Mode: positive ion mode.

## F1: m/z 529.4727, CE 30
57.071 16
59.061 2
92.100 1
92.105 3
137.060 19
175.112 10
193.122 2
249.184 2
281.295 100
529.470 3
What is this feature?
Fragments: 281.295 C18H37N2+, 175.112 C12H15O+, 137.060 C8H9O2+, 57.071 C4H9+. Formula C34H60N2O2 ([M+H]+), rings plus double bonds: 6. No structure assigned. RT = 2.2 min

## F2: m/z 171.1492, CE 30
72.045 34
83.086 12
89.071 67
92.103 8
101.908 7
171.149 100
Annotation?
Fragments: 89.071 C3H9N2O+, 72.045 C3H6NO+. Likely formula C9H18N2O ([M+H]+, ion C9H19N2O+). RT = 2.2 min.
Chance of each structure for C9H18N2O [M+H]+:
3-Cyclohexyl-1,1-dimethylurea, CN(C)C(=O)NC1CCCCC1 0.27
other 0.73

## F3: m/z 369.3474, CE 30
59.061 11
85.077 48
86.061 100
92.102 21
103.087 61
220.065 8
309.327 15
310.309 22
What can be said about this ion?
Fragment formulas: 309.327 C20H41N2+, 103.087 C4H11N2O+, 86.061 C4H8NO+, 85.077 C4H9N2+. Likely formula C22H44N2O2 ([M+H]+, ion C22H45N2O2+). RT = 2.2 min.
Chance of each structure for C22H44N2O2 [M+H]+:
CCCCCCCCCCCCCCCCCC(=O)NCCNC(C)=O (in silico) 0.17
other 0.83

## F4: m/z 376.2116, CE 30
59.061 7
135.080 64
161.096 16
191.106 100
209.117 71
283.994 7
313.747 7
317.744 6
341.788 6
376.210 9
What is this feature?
The ion is C21H30NO5+. This ion alone may not settle the call. RT = 2.2 min

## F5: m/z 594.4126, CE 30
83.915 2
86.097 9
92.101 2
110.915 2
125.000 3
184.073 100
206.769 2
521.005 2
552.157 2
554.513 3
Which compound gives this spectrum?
Main product ions: 184.073 C5H15NO4P+, 86.097 C5H12N+. Likely formula C30H60NO8P ([M+H]+, ion C30H61NO8P+). Class: Glycerophospholipids. RT = 2.2 min

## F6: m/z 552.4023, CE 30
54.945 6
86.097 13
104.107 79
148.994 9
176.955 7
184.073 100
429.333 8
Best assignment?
Fragments: 184.073 C5H15NO4P+, 104.107 C5H14NO+, 86.097 C5H12N+. Level 3: LPC 20:0 | C28H58NO7P | [M+H]+. RT = 2.3 min

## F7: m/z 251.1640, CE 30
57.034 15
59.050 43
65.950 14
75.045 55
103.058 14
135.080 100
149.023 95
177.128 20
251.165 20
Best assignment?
Fragments: 177.128 C12H17O+, 135.080 C9H11O+, 75.045 C3H7O2+, 59.050 C3H7O+. The ion is C15H23O3+. RT = 2.3 min

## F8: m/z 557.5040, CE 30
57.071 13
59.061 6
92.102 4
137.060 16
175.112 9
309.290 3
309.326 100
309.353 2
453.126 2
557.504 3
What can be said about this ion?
Peaks explained: 309.326 C20H41N2+, 175.112 C12H15O+, 137.060 C8H9O2+, 57.071 C4H9+. Formula C36H64N2O2 ([M+H]+), rings plus double bonds: 6. No structure assigned. RT = 2.4 min

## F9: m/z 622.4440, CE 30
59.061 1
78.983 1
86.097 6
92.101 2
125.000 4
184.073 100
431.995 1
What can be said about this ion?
Assigned ions: 184.073 C5H15NO4P+, 86.097 C5H12N+. Level 3: PC 24:0 | C32H64NO8P | [M+H]+. RT = 2.4 min

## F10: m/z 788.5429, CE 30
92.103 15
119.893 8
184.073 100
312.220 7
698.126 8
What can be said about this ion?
The ion is C42H79NO10P+. Class: Glycerophospholipids. RT = 2.4 min

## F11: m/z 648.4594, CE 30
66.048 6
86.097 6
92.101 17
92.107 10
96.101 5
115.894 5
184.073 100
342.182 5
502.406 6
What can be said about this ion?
Main product ions: 184.073 C5H15NO4P+, 86.097 C5H12N+. PC 26:1, C34H66NO8P, [M+H]+; phosphatidylcholine by its class-specific fragments. RT = 2.4 min

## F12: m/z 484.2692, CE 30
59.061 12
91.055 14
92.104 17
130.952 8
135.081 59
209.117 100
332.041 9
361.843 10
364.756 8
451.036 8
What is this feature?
Fragments: 209.117 C12H17O3+, 135.081 C9H11O+, 91.055 C7H7+. Likely formula C28H34O6 ([M+NH4]+, ion C28H38NO6+). Class: Benzene and substituted derivatives. RT = 2.4 min.
Chance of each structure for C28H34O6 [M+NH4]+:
CC(C)(c1ccc(OCC(O)CO)cc1)c1ccc(OCC(O)COCc2ccccc2)cc1 (in silico) 0.22
other 0.78

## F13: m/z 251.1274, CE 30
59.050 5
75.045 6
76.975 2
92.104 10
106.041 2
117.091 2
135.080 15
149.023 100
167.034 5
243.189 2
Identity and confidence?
Main product ions: 149.023 C8H5O3+, 135.080 C9H11O+, 75.045 C3H7O2+. Likely formula C14H18O4 ([M+H]+, ion C14H19O4+). Class: Benzene and substituted derivatives. RT = 2.4 min.
Chance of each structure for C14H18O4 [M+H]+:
Diisopropyl phthalate, CC(C)OC(=O)c1ccccc1C(=O)OC(C)C 0.17
Dipropyl phthalate, CCCOC(=O)c1ccccc1C(=O)OCCC 0.07
other 0.76

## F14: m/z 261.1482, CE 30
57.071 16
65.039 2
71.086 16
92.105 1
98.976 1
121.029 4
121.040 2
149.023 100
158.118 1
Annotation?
Fragment formulas: 149.023 C8H5O3+, 71.086 C5H11+. The ion is C16H21O3+. Class: Benzene and substituted derivatives. RT = 2.4 min

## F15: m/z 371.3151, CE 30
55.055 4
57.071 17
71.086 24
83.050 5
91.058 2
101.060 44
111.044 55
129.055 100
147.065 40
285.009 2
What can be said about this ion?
Level 2: Di(2-ethylhexyl) adipate | C22H42O4 | [M+H]+ | CCCCC(CC)COC(=O)CCCCC(=O)OCC(CC)CCCC. Belongs to Lipids and lipid-like molecules / Fatty Acyls. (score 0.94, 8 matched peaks). RT = 2.5 min

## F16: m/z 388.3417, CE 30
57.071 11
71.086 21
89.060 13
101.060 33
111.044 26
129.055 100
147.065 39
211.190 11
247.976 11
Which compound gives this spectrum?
Assigned ions: 147.065 C6H11O4+, 129.055 C6H9O3+. The ion is C22H46NO4+. Class: Fatty Acyls. RT = 2.5 min

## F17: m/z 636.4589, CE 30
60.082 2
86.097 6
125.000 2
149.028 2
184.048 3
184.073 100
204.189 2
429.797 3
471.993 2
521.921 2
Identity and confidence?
Peaks explained: 184.073 C5H15NO4P+, 86.097 C5H12N+. Lipid: PC 25:0 (C33H66NO8P, [M+H]+). Sum composition; the individual chains are not resolved. RT = 2.5 min

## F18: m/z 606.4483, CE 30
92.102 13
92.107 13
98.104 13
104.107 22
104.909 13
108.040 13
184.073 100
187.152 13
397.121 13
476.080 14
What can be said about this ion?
Assigned ions: 184.073 C5H15NO4P+, 104.107 C5H14NO+. lysophosphatidylcholine; LPC 24:1; C32H64NO7P; [M+H]+. RT = 2.5 min

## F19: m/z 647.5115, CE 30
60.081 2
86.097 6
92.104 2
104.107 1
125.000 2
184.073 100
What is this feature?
Level 3: SM 30:1;O2 | C35H71N2O6P | [M+H]+. RT = 2.5 min

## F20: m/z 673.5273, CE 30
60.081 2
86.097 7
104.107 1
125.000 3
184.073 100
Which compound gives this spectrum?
Fragments: 184.073 C5H15NO4P+, 86.097 C5H12N+. Fragments are those of a sphingomyelin. Mass fits SM 32:2;O2, C37H73N2O6P, as [M+H]+. RT = 2.6 min

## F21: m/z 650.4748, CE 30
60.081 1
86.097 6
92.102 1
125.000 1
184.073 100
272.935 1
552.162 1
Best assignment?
Peaks explained: 184.073 C5H15NO4P+, 86.097 C5H12N+. PC 26:0, C34H68NO8P, [M+H]+; phosphatidylcholine by its class-specific fragments. RT = 2.6 min

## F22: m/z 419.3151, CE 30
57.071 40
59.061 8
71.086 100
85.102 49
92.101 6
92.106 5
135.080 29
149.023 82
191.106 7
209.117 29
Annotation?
Main product ions: 149.023 C8H5O3+, 71.086 C5H11+. Formula C26H42O4 ([M+H]+), rings plus double bonds: 6. No structure assigned. RT = 2.6 min

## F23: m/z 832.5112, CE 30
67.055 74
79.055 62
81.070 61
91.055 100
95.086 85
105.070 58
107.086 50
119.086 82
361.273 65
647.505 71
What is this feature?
Peaks explained: 119.086 C9H11+, 95.086 C7H11+, 91.055 C7H7+, 81.070 C6H9+, 79.055 C6H7+, 67.055 C5H7+. Level 3: PS 40:8 | C46H74NO10P | [M+H]+. RT = 2.6 min

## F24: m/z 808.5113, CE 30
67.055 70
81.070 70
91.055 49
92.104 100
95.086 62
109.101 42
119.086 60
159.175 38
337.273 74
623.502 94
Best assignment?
Assigned ions: 81.070 C6H9+, 67.055 C5H7+. Level 3: PS 38:6 | C44H74NO10P | [M+H]+. RT = 2.6 min

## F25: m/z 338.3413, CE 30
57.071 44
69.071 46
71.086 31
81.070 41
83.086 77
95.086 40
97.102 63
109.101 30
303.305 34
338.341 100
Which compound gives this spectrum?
Fragments: 97.102 C7H13+, 95.086 C7H11+, 83.086 C6H11+, 81.070 C6H9+, 69.071 C5H9+, 57.071 C4H9+. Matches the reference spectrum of FA 22:1 amide: C22H43NO, ion [M+H]+. Class: fatty acid amide. RT = 2.6 min

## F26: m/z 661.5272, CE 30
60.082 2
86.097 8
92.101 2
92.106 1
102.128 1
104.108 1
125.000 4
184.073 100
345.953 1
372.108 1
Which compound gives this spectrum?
Assigned ions: 184.073 C5H15NO4P+, 86.097 C5H12N+. [M+H]+ of SM 31:1;O2, C36H73N2O6P (rule-based lipid annotation). RT = 2.6 min

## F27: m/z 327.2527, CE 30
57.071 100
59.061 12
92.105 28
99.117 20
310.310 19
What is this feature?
Peaks explained: 99.117 C7H15+, 57.071 C4H9+. The ion is C19H35O4+. RT = 2.6 min

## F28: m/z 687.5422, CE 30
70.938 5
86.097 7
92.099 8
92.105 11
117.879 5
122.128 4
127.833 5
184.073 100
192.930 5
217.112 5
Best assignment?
Fragment formulas: 184.073 C5H15NO4P+, 86.097 C5H12N+. SM 33:2;O2, C38H75N2O6P, [M+H]+; sphingomyelin by its class-specific fragments. RT = 2.7 min

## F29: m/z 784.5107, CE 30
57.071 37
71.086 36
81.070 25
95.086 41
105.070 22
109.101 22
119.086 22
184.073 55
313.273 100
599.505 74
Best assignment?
Main product ions: 599.505 C39H67O4+, 95.086 C7H11+. Lipid: PS 36:4 (C42H74NO10P, [M+H]+). RT = 2.7 min

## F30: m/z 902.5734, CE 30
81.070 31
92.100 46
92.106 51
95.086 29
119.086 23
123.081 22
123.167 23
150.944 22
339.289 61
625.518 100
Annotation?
Main product ions: 625.518 C34H74O7P+, 123.081 C8H11O+, 119.086 C9H11+, 95.086 C7H11+, 81.070 C6H9+. phosphatidylinositol; PI 38:5; C47H81O13P; [M+NH4]+. RT = 2.7 min

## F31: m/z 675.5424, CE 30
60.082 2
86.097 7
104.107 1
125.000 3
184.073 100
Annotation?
Fragments: 184.073 C5H15NO4P+, 86.097 C5H12N+. sphingomyelin; SM 32:1;O2; C37H75N2O6P; [M+H]+. Sum composition; the individual chains are not resolved. RT = 2.7 min

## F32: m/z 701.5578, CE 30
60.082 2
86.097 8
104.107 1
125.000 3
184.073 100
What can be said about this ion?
Assigned ions: 184.073 C5H15NO4P+, 86.097 C5H12N+. sphingomyelin; SM 34:2;O2; C39H77N2O6P; [M+H]+. RT = 2.7 min

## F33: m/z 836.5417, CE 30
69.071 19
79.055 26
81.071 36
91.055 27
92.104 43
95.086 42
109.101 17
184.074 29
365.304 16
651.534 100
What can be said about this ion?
Main product ions: 95.086 C7H11+, 81.071 C6H9+. [M+H]+ of PS 40:6, C46H78NO10P (rule-based lipid annotation). RT = 2.7 min

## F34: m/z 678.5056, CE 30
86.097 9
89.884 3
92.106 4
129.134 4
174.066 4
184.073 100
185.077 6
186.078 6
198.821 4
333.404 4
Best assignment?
Lipid: PC 28:0 (C36H72NO8P, [M+H]+). RT = 2.7 min

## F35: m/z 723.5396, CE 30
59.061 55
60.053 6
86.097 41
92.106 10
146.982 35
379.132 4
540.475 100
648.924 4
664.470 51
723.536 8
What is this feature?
Fragment formulas: 664.470 C36H68NNaO6P+, 540.475 C34H63NNaO2+, 86.097 C5H12N+, 59.061 C2H7N2+. [M+Na]+ of SM 34:2;O2, C39H77N2O6P. RT = 2.7 min

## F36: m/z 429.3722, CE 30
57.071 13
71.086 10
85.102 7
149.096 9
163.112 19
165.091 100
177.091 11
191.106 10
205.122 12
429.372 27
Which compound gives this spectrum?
Fragments: 205.122 C13H17O2+, 191.106 C12H15O2+, 177.091 C11H13O2+, 165.091 C10H13O2+, 163.112 C11H15O+, 57.071 C4H9+. The ion is C29H49O2+. Class: Prenol lipids. RT = 2.7 min

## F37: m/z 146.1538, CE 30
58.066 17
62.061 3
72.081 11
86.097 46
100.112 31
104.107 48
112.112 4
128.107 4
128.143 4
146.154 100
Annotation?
Assigned ions: 112.112 C7H14N+, 104.107 C5H14NO+, 100.112 C6H14N+, 86.097 C5H12N+, 72.081 C4H10N+, 58.066 C3H8N+. Likely formula C8H19NO ([M+H]+, ion C8H20NO+). Class: Organonitrogen compounds. RT = 2.8 min.
Chance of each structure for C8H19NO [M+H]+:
N-ethyl-N-propylpropan-1-amine oxide, CCC[N+]([O-])(CC)CCC 0.31
CCCC[N+](C)([O-])CCC (in silico) 0.06
other 0.63

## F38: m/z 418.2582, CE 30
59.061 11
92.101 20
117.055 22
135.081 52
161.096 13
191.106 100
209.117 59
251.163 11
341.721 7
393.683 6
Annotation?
Peaks explained: 209.117 C12H17O3+, 191.106 C12H15O2+. Likely formula C24H32O5 ([M+NH4]+, ion C24H36NO5+). Class: Benzene and substituted derivatives. RT = 2.8 min.
Chance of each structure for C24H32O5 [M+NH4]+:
CCCOCC(O)COc1ccc(C(C)(C)c2ccc(OCC3CO3)cc2)cc1 0.27
CC(C)OCC(O)COc1ccc(C(C)(C)c2ccc(OCC3CO3)cc2)cc1 (in silico) 0.16
other 0.57

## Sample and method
Species: Homo sapiens
Mass spectrometer: Thermo Q Exactive Orbitrap
Run details: extract: MeOH:MeCN:H2O (5:3:2); material: cultured CD34+-derived reticulocytes; method: lipidomics, positive mode
Dataset: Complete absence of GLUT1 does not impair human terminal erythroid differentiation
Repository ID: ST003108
